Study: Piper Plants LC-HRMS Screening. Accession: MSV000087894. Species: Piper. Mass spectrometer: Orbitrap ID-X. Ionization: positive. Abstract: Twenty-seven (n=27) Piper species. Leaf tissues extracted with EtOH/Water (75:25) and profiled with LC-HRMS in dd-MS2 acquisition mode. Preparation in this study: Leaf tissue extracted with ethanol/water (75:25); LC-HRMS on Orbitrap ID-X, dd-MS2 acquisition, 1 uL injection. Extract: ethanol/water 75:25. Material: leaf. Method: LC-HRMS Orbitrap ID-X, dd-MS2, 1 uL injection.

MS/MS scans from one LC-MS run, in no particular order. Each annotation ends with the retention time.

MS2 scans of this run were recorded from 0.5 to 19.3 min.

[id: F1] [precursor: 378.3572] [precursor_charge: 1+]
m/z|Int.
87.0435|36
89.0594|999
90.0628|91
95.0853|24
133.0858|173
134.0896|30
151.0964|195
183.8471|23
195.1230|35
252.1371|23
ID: Ion C21H48NO4+, likely [M+NH4]+ of C21H44O4; structure open. (p = 0.98). RT = 14.4 min.
Chance of each structure for C21H44O4 [M+NH4]+: 48% 2-[2-(2-pentadecoxyethoxy)ethoxy]ethanol, CCCCCCCCCCCCCCCOCCOCCOCCO; 52% none of these
Peak assignments: m/z 151.0964 C6H15O4+

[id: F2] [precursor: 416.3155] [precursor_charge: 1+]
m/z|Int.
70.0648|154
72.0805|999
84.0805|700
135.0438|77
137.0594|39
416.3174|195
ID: Composition C26H42NO3+; not identified further. Class: Benzodioxoles. (p = 1.00). RT = 15.6 min.
Peak assignments: m/z 416.3174 precursor; m/z 135.0438 C8H7O2+; m/z 84.0805 C5H10N+; m/z 72.0805 C4H10N+; m/z 70.0648 C4H8N+

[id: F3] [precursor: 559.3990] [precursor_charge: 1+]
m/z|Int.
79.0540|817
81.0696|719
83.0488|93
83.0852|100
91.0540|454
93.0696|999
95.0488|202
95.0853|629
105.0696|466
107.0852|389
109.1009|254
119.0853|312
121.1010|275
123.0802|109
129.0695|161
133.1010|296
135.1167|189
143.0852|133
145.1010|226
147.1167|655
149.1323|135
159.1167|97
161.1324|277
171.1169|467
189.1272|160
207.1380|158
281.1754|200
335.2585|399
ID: Tentative composition C34H55O6+. (p = 0.81). RT = 14.8 min.
Peak assignments: m/z 335.2585 C21H35O3+; m/z 207.1380 C13H19O2+; m/z 189.1272 C13H17O+; m/z 171.1169 C13H15+; m/z 161.1324 C12H17+; m/z 159.1167 C12H15+; m/z 149.1323 C11H17+; m/z 147.1167 C11H15+; m/z 145.1010 C11H13+; m/z 143.0852 C11H11+; m/z 135.1167 C10H15+; m/z 133.1010 C10H13+; m/z 129.0695 C10H9+; m/z 123.0802 C8H11O+; m/z 121.1010 C9H13+; m/z 119.0853 C9H11+; m/z 109.1009 C8H13+; m/z 107.0852 C8H11+; m/z 105.0696 C8H9+; m/z 95.0853 C7H11+; m/z 95.0488 C6H7O+; m/z 93.0696 C7H9+; m/z 91.0540 C7H7+; m/z 83.0852 C6H11+; m/z 83.0488 C5H7O+; m/z 81.0696 C6H9+; m/z 79.0540 C6H7+

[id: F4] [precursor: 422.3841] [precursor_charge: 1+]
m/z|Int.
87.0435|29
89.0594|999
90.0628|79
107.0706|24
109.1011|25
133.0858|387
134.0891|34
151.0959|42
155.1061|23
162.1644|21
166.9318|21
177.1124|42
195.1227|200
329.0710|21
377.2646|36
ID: Ion C23H52NO5+, likely [M+NH4]+ of C23H48O5; structure open. (p = 0.95). RT = 14.4 min.
Chance of each structure for C23H48O5 [M+NH4]+: 52% 2-[2-[2-(2-pentadecoxyethoxy)ethoxy]ethoxy]ethanol, CCCCCCCCCCCCCCCOCCOCCOCCOCCO; 48% none of these
Peak assignments: m/z 195.1227 C8H19O5+; m/z 151.0959 C6H15O4+

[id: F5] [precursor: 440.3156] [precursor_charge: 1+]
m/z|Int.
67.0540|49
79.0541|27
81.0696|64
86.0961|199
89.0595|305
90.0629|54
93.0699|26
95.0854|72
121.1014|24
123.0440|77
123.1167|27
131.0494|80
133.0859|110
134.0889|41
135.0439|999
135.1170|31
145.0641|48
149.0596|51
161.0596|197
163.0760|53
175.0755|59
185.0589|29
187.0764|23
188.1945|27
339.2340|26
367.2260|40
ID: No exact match. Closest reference: guineensine, CC(C)CNC(=O)C=CC=CCCCCCCC=Cc1ccc2c(c1)OCO2 ([M+H]+ 384.2533), shifted by +56.0626 (+C4H8). So [M+H]+ of C28H41NO3. The scaffold is a hypothesis. RT = 15.3 min.
Peak assignments: m/z 367.2260 C24H31O3+ (loss of C4H11N); m/z 185.0589 C12H9O2+; m/z 175.0755 C11H11O2+; m/z 161.0596 C10H9O2+; m/z 149.0596 C9H9O2+; m/z 135.0439 C8H7O2+; m/z 131.0494 C9H7O+; m/z 123.1167 C9H15+; m/z 123.0440 C7H7O2+; m/z 95.0854 C7H11+; m/z 86.0961 C5H12N+; m/z 81.0696 C6H9+; m/z 67.0540 C5H7+

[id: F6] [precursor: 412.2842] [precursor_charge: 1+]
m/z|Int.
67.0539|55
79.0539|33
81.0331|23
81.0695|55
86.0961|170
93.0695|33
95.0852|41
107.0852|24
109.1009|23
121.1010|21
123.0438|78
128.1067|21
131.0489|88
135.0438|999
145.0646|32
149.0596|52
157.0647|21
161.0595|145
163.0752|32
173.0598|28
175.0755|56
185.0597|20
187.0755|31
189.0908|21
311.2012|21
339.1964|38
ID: Level 2: Brachystamide b | C26H37NO3 | [M+H]+ | C(C=CCCCCCCCCC=Cc1ccc2c(c1)OCO2)=CC(=O)NCC(C)C Branching and double-bond position are not determined by this spectrum. RT = 14.4 min.
Peak assignments: m/z 311.2012 C21H27O2+; m/z 189.0908 C12H13O2+; m/z 187.0755 C12H11O2+; m/z 185.0597 C12H9O2+; m/z 175.0755 C11H11O2+; m/z 173.0598 C11H9O2+; m/z 163.0752 C10H11O2+; m/z 161.0595 C10H9O2+; m/z 157.0647 C11H9O+; m/z 149.0596 C9H9O2+; m/z 145.0646 C10H9O+; m/z 135.0438 C8H7O2+; m/z 131.0489 C9H7O+; m/z 128.1067 C7H14NO+; m/z 123.0438 C7H7O2+; m/z 121.1010 C9H13+; m/z 109.1009 C8H13+; m/z 107.0852 C8H11+; m/z 95.0852 C7H11+; m/z 93.0695 C7H9+; m/z 86.0961 C5H12N+; m/z 81.0695 C6H9+; m/z 81.0331 C5H5O+; m/z 79.0539 C6H7+; m/z 67.0539 C5H7+

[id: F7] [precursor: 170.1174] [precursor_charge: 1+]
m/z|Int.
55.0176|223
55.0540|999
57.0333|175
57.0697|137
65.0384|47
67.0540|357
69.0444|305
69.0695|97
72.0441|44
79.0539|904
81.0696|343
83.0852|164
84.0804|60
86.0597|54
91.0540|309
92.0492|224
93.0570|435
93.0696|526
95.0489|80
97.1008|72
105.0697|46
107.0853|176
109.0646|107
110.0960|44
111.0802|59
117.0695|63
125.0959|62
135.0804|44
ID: Composition C9H16NO2+; not identified further. (p = 0.99). RT = 15.6 min.
Chance of each structure for C9H15NO2 [M+H]+: 10% azecane-2,10-dione, O=C1CCCCCCCC(=O)N1; 90% none of these
Peak assignments: m/z 135.0804 C9H11O+ (loss of H2O + NH3); m/z 125.0959 C8H13O+ (loss of CH3NO); m/z 117.0695 C9H9+ (loss of 2 H2O + NH3); m/z 111.0802 C7H11O+ (loss of C2H5NO); m/z 110.0960 C7H12N+ (loss of C2H4O2); m/z 109.0646 C7H9O+ (loss of C2H7NO); m/z 107.0853 C8H11+ (loss of CH5NO2); m/z 105.0697 C8H9+ (loss of CH7NO2); m/z 97.1008 C7H13+ (loss of C2H3NO2); m/z 95.0489 C6H7O+ (loss of C3H9NO); m/z 93.0696 C7H9+ (loss of C2H7NO2); m/z 93.0570 C6H7N+•; m/z 92.0492 C6H6N+ (loss of C3H10O2); m/z 91.0540 C7H7+ (loss of C2H9NO2); m/z 86.0597 C4H8NO+ (loss of C5H8O); m/z 84.0804 C5H10N+ (loss of C4H6O2); m/z 83.0852 C6H11+ (loss of C3H5NO2); m/z 81.0696 C6H9+ (loss of C3H7NO2); m/z 79.0539 C6H7+ (loss of C3H9NO2); m/z 72.0441 C3H6NO+ (loss of C6H10O); m/z 69.0695 C5H9+; m/z 67.0540 C5H7+; m/z 65.0384 C5H5+; m/z 57.0697 C4H9+; m/z 57.0333 C3H5O+; m/z 55.0540 C4H7+; m/z 55.0176 C3H3O+

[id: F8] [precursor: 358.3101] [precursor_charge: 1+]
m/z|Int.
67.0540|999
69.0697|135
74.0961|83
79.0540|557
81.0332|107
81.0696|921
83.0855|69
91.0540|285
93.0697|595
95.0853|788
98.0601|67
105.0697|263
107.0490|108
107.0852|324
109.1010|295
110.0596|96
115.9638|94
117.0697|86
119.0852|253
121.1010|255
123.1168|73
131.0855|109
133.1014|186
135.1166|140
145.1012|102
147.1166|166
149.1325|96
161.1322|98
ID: Tentative composition C24H40NO+. (p = 0.82). RT = 15.1 min.
Peak assignments: m/z 161.1322 C12H17+; m/z 149.1325 C11H17+; m/z 147.1166 C11H15+; m/z 145.1012 C11H13+; m/z 135.1166 C10H15+; m/z 133.1014 C10H13+; m/z 131.0855 C10H11+; m/z 123.1168 C9H15+; m/z 121.1010 C9H13+; m/z 119.0852 C9H11+; m/z 117.0697 C9H9+; m/z 110.0596 C6H8NO+; m/z 109.1010 C8H13+; m/z 107.0852 C8H11+; m/z 107.0490 C7H7O+; m/z 105.0697 C8H9+; m/z 98.0601 C5H8NO+; m/z 95.0853 C7H11+; m/z 93.0697 C7H9+; m/z 91.0540 C7H7+; m/z 83.0855 C6H11+; m/z 81.0696 C6H9+; m/z 81.0332 C5H5O+; m/z 79.0540 C6H7+; m/z 74.0961 C4H12N+; m/z 69.0697 C5H9+; m/z 67.0540 C5H7+

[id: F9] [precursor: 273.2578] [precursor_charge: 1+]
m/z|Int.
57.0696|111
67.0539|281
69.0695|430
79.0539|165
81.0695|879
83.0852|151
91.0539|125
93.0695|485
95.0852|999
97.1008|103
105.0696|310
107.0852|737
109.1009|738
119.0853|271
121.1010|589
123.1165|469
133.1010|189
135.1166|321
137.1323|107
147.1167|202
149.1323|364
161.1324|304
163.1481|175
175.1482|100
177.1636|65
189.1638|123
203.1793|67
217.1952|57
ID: Composition C20H33+; not identified further. (p = 1.00). RT = 15.1 min.
Peak assignments: m/z 217.1952 C16H25+ (loss of C4H8); m/z 203.1793 C15H23+ (loss of C5H10); m/z 189.1638 C14H21+ (loss of C6H12); m/z 177.1636 C13H21+ (loss of C7H12); m/z 175.1482 C13H19+ (loss of C7H14); m/z 163.1481 C12H19+; m/z 161.1324 C12H17+; m/z 149.1323 C11H17+; m/z 147.1167 C11H15+; m/z 137.1323 C10H17+; m/z 135.1166 C10H15+; m/z 133.1010 C10H13+; m/z 123.1165 C9H15+; m/z 121.1010 C9H13+; m/z 119.0853 C9H11+; m/z 109.1009 C8H13+; m/z 107.0852 C8H11+; m/z 105.0696 C8H9+; m/z 97.1008 C7H13+; m/z 95.0852 C7H11+; m/z 93.0695 C7H9+; m/z 91.0539 C7H7+; m/z 83.0852 C6H11+; m/z 81.0695 C6H9+; m/z 79.0539 C6H7+; m/z 69.0695 C5H9+; m/z 67.0539 C5H7+; m/z 57.0696 C4H9+

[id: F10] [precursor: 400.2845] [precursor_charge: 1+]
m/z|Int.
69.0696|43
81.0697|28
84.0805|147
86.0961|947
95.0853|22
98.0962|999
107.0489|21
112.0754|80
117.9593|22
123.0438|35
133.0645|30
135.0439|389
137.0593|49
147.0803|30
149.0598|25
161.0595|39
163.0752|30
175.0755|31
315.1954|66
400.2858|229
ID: Ion C25H38NO3+, likely [M+H]+ of C25H37NO3; structure open. (p = 0.98). RT = 14.8 min.
Chance of each structure for C25H37NO3 [M+H]+: 18% O=C(CCCCCCCCCCC=Cc1ccc2c(c1)OCO2)N1CCCCC1 (in silico); 82% none of these
Peak assignments: m/z 400.2858 precursor; m/z 315.1954 C20H27O3+ (loss of C5H11N); m/z 137.0593 C8H9O2+; m/z 135.0439 C8H7O2+; m/z 112.0754 C6H10NO+; m/z 98.0962 C6H12N+; m/z 86.0961 C5H12N+; m/z 84.0805 C5H10N+; m/z 69.0696 C5H9+

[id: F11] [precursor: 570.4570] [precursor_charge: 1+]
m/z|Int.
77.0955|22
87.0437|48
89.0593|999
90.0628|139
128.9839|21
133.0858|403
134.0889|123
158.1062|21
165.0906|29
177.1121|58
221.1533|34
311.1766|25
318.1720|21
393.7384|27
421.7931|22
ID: Ion C29H64NO9+, likely [M+NH4]+ of C29H60O9; structure open. (p = 0.94). RT = 15.6 min.
Chance of each structure for C29H60O9 [M+NH4]+: 26% CCCCCCCCCCCC(C)OCCOCCOCCOCCOCCOCCOCCOCCO; 14% CCCCCCCCCCCCCOCCOCCOCCOCCOCCOCCOCCOCCO; 4% CCCCCCCCCCC(CC)OCCOCCOCCOCCOCCOCCOCCOCCO (in silico); 3% CCCCCCC(CCCCCC)OCCOCCOCCOCCOCCOCCOCCOCCO (in silico); 53% none of these
Peak assignments: m/z 177.1121 C8H17O4+; m/z 133.0858 C6H13O3+; m/z 89.0593 C4H9O2+; m/z 87.0437 C4H7O2+

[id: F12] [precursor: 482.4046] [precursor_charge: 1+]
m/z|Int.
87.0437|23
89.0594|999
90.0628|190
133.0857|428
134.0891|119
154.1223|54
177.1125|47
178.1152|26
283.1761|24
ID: Ion C25H56NO7+, likely [M+NH4]+ of C25H52O7; structure open. Class: Organooxygen compounds. (p = 0.96). RT = 14.4 min.
Chance of each structure for C25H52O7 [M+NH4]+: 21% CCCCCCCCCCCCCOCCOCCOCCOCCOCCOCCO; 79% none of these
Peak assignments: m/z 154.1223 C9H16NO+

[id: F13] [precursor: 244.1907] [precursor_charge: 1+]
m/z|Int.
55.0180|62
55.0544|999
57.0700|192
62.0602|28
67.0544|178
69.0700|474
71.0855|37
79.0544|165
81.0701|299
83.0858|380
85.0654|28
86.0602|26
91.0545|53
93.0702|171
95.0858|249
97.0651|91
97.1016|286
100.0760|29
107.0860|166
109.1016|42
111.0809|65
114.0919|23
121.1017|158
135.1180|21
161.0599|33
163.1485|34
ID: Composition C13H26NO3+; not identified further. (p = 1.00). RT = 15.4 min.
Peak assignments: m/z 121.1017 C9H13+; m/z 111.0809 C7H11O+; m/z 109.1016 C8H13+; m/z 107.0860 C8H11+; m/z 97.1016 C7H13+; m/z 97.0651 C6H9O+; m/z 95.0858 C7H11+; m/z 93.0702 C7H9+; m/z 91.0545 C7H7+; m/z 83.0858 C6H11+; m/z 81.0701 C6H9+; m/z 79.0544 C6H7+; m/z 69.0700 C5H9+; m/z 67.0544 C5H7+; m/z 57.0700 C4H9+; m/z 55.0544 C4H7+; m/z 55.0180 C3H3O+

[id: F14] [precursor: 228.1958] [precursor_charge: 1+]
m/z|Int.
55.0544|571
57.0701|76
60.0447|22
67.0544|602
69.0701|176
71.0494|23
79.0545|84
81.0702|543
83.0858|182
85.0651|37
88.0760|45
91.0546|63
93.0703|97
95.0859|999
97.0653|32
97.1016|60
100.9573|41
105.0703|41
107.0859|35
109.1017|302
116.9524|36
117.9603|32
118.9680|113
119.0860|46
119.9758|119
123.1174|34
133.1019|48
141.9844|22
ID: Composition C13H26NO2+; not identified further. (p = 1.00). RT = 15.4 min.
Peak assignments: m/z 133.1019 C10H13+ (loss of C3H13NO2); m/z 119.0860 C9H11+; m/z 109.1017 C8H13+; m/z 105.0703 C8H9+; m/z 97.1016 C7H13+; m/z 95.0859 C7H11+; m/z 93.0703 C7H9+; m/z 91.0546 C7H7+; m/z 88.0760 C4H10NO+; m/z 83.0858 C6H11+; m/z 81.0702 C6H9+; m/z 79.0545 C6H7+; m/z 69.0701 C5H9+; m/z 67.0544 C5H7+; m/z 57.0701 C4H9+; m/z 55.0544 C4H7+

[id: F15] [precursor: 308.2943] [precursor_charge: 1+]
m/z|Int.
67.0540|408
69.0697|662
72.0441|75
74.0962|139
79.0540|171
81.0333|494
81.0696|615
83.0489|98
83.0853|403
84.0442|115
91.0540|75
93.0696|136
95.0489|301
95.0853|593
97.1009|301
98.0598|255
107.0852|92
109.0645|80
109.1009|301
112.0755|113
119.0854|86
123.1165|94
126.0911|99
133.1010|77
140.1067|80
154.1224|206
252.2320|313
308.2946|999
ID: Composition C20H38NO+; not identified further. (p = 1.00). RT = 15.4 min.
Peak assignments: m/z 308.2946 precursor; m/z 252.2320 C16H30NO+ (loss of C4H8); m/z 154.1224 C9H16NO+; m/z 140.1067 C8H14NO+; m/z 133.1010 C10H13+; m/z 126.0911 C7H12NO+; m/z 123.1165 C9H15+; m/z 119.0854 C9H11+; m/z 112.0755 C6H10NO+; m/z 109.1009 C8H13+; m/z 109.0645 C7H9O+; m/z 107.0852 C8H11+; m/z 98.0598 C5H8NO+; m/z 97.1009 C7H13+; m/z 95.0853 C7H11+; m/z 95.0489 C6H7O+; m/z 93.0696 C7H9+; m/z 91.0540 C7H7+; m/z 84.0442 C4H6NO+; m/z 83.0853 C6H11+; m/z 83.0489 C5H7O+; m/z 81.0696 C6H9+; m/z 81.0333 C5H5O+; m/z 79.0540 C6H7+; m/z 74.0962 C4H12N+; m/z 72.0441 C3H6NO+; m/z 69.0697 C5H9+; m/z 67.0540 C5H7+

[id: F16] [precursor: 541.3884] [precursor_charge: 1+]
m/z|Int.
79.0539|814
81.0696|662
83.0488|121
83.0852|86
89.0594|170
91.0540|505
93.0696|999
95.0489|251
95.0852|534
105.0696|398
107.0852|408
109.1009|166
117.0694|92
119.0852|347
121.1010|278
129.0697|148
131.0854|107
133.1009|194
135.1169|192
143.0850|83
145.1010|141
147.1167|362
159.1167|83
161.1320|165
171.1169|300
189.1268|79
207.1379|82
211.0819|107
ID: Composition C34H53O5+; not identified further. (p = 0.98). RT = 14.8 min.
Peak assignments: m/z 207.1379 C13H19O2+; m/z 189.1268 C13H17O+; m/z 171.1169 C13H15+; m/z 161.1320 C12H17+; m/z 159.1167 C12H15+; m/z 147.1167 C11H15+; m/z 145.1010 C11H13+; m/z 143.0850 C11H11+; m/z 135.1169 C10H15+; m/z 133.1009 C10H13+; m/z 131.0854 C10H11+; m/z 129.0697 C10H9+; m/z 121.1010 C9H13+; m/z 119.0852 C9H11+; m/z 117.0694 C9H9+; m/z 109.1009 C8H13+; m/z 107.0852 C8H11+; m/z 105.0696 C8H9+; m/z 95.0852 C7H11+; m/z 95.0489 C6H7O+; m/z 93.0696 C7H9+; m/z 91.0540 C7H7+; m/z 83.0852 C6H11+; m/z 83.0488 C5H7O+; m/z 81.0696 C6H9+; m/z 79.0539 C6H7+

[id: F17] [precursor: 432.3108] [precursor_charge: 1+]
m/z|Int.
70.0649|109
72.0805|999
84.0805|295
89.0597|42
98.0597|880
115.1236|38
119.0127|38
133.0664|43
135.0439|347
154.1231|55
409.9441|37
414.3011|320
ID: Composition C26H42NO4+; not identified further. (p = 1.00). RT = 14.3 min.
Peak assignments: m/z 414.3011 C26H40NO3+ (loss of H2O); m/z 154.1231 C9H16NO+; m/z 135.0439 C8H7O2+; m/z 98.0597 C5H8NO+; m/z 84.0805 C5H10N+; m/z 72.0805 C4H10N+; m/z 70.0649 C4H8N+

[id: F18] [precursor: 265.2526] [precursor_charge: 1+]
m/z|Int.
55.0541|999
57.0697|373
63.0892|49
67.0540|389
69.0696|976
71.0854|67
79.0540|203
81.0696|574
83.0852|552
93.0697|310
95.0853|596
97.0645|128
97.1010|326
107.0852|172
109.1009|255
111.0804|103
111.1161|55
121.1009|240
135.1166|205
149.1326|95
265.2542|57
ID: FA 18:1, C18H34O2, [M+H-H2O]+ (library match). RT = 14.9 min.
Peak assignments: m/z 265.2542 precursor; m/z 149.1326 C11H17+; m/z 135.1166 C10H15+; m/z 121.1009 C9H13+; m/z 111.1161 C8H15+; m/z 111.0804 C7H11O+; m/z 109.1009 C8H13+; m/z 107.0852 C8H11+; m/z 97.1010 C7H13+; m/z 97.0645 C6H9O+; m/z 95.0853 C7H11+; m/z 93.0697 C7H9+; m/z 83.0852 C6H11+; m/z 81.0696 C6H9+; m/z 79.0540 C6H7+; m/z 71.0854 C5H11+; m/z 69.0696 C5H9+; m/z 67.0540 C5H7+; m/z 57.0697 C4H9+; m/z 55.0541 C4H7+

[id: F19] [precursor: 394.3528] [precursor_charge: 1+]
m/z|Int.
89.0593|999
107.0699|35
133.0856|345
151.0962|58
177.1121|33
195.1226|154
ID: Ion C21H48NO5+, likely [M+NH4]+ of C21H44O5; structure open. (p = 0.97). RT = 14.3 min.
Chance of each structure for C21H44O5 [M+NH4]+: 13% 2-[2-[2-(2-tridecoxyethoxy)ethoxy]ethoxy]ethanol, CCCCCCCCCCCCCOCCOCCOCCOCCO; 6% 2-[2-[2-(2-tridecan-7-yloxyethoxy)ethoxy]ethoxy]ethanol, CCCCCCC(CCCCCC)OCCOCCOCCOCCO; 4% CCCCCCCCCCCC(C)OCCOCCOCCOCCO (in silico); 77% none of these
Peak assignments: m/z 195.1226 C8H19O5+; m/z 151.0962 C6H15O4+
